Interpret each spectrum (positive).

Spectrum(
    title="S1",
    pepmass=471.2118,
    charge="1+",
    ms2=[(307.143, 12, "C19H19N2O2+"), (339.170, 9, "C20H23N2O3+"), (439.185, 43, "C24H27N2O6+ loss of CH4O"), (471.212, 100, "C25H31N2O7+ (precursor)")]
)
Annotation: Likely formula C25H30N2O7 ([M+H]+, ion C25H31N2O7+). Class: Strychnos alkaloids. Retention 3.4 min.
Possible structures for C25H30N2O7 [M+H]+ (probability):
- CC=C1CN2CCC34C(=C(C(=O)OC)C1CC23)Nc1c(OC2OCC(O)C(O)C2O)cccc14: 0.16
- other: 0.84

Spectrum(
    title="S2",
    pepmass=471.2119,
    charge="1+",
    ms2=[(307.144, 12, "C19H19N2O2+"), (325.155, 1), (339.170, 8, "C20H23N2O3+"), (439.185, 40, "C24H27N2O6+ loss of CH4O"), (471.212, 100, "C25H31N2O7+ (precursor)")]
)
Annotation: Likely formula C25H30N2O7 ([M+H]+, ion C25H31N2O7+). Retention 3.4 min.
Possible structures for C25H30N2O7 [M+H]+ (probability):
- CC=C1CN2CCC34C(=C(C(=O)OC)C1CC23)Nc1c(OC2OCC(O)C(O)C2O)cccc14: 0.16
- other: 0.84

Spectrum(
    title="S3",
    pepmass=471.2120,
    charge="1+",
    ms2=[(307.144, 12, "C19H19N2O2+"), (339.170, 9, "C20H23N2O3+"), (439.185, 41, "C24H27N2O6+ loss of CH4O"), (471.212, 100, "C25H31N2O7+ (precursor)")]
)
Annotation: Likely formula C25H30N2O7 ([M+H]+, ion C25H31N2O7+). Class: Strychnos alkaloids. Retention 3.3 min.
Possible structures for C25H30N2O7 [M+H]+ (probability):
- CC=C1CN2CCC34C(=C(C(=O)OC)C1CC23)Nc1c(OC2OCC(O)C(O)C2O)cccc14: 0.16
- other: 0.84

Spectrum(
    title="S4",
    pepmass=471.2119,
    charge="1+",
    ms2=[(307.143, 11, "C19H19N2O2+"), (339.170, 10, "C20H23N2O3+"), (439.185, 43, "C24H27N2O6+ loss of CH4O"), (471.212, 100, "C25H31N2O7+ (precursor)")]
)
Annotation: Likely formula C25H30N2O7 ([M+H]+, ion C25H31N2O7+). Class: Strychnos alkaloids. Retention 3.4 min.
Possible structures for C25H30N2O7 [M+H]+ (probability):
- CC=C1CN2CCC34C(=C(C(=O)OC)C1CC23)Nc1c(OC2OCC(O)C(O)C2O)cccc14: 0.16
- other: 0.84

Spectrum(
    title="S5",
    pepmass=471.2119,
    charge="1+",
    ms2=[(307.143, 12, "C19H19N2O2+"), (325.154, 1), (339.170, 9, "C20H23N2O3+"), (439.185, 40, "C24H27N2O6+ loss of CH4O"), (471.212, 100, "C25H31N2O7+ (precursor)")]
)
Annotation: Likely formula C25H30N2O7 ([M+H]+, ion C25H31N2O7+). Class: Strychnos alkaloids. Retention 3.4 min.
Possible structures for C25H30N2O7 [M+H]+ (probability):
- CC=C1CN2CCC34C(=C(C(=O)OC)C1CC23)Nc1c(OC2OCC(O)C(O)C2O)cccc14: 0.16
- other: 0.84

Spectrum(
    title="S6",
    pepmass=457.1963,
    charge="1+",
    ms2=[(135.104, 6), (162.091, 4, "C10H12NO+"), (167.093, 3), (190.086, 66, "C11H12NO2+"), (191.094, 6), (230.080, 2), (290.101, 2), (295.108, 2), (295.143, 3, "C18H19N2O2+"), (297.159, 11, "C18H21N2O2+"), (337.154, 5, "C20H21N2O3+"), (355.163, 2), (368.137, 3), (369.180, 5, "C21H25N2O4+ loss of C3H4O3"), (397.175, 19, "C22H25N2O5+ loss of C2H4O2"), (415.185, 4, "C22H27N2O6+ loss of C2H2O"), (429.201, 4, "C23H29N2O6+ loss of CO"), (457.196, 100, "C24H29N2O7+ (precursor)")]
)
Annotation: Likely formula C24H28N2O7 ([M+H]+, ion C24H29N2O7+). Retention 3.4 min.

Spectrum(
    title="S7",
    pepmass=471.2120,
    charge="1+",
    ms2=[(147.044, 1), (307.143, 12, "C19H19N2O2+"), (339.170, 9, "C20H23N2O3+"), (439.185, 41, "C24H27N2O6+ loss of CH4O"), (471.212, 100, "C25H31N2O7+ (precursor)")]
)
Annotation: Likely formula C25H30N2O7 ([M+H]+, ion C25H31N2O7+). Class: Strychnos alkaloids. Retention 3.3 min.
Possible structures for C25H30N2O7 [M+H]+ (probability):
- CC=C1CN2CCC34C(=C(C(=O)OC)C1CC23)Nc1c(OC2OCC(O)C(O)C2O)cccc14: 0.16
- other: 0.84

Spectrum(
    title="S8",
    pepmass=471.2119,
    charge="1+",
    ms2=[(307.143, 13, "C19H19N2O2+"), (339.170, 9, "C20H23N2O3+"), (439.185, 40, "C24H27N2O6+ loss of CH4O"), (471.212, 100, "C25H31N2O7+ (precursor)")]
)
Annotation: Likely formula C25H30N2O7 ([M+H]+, ion C25H31N2O7+). Class: Strychnos alkaloids. Retention 3.4 min.
Possible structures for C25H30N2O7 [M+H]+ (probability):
- CC=C1CN2CCC34C(=C(C(=O)OC)C1CC23)Nc1c(OC2OCC(O)C(O)C2O)cccc14: 0.16
- other: 0.84

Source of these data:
Species: Catharanthus roseus
Mass spectrometer: Orbitrap Fusion
This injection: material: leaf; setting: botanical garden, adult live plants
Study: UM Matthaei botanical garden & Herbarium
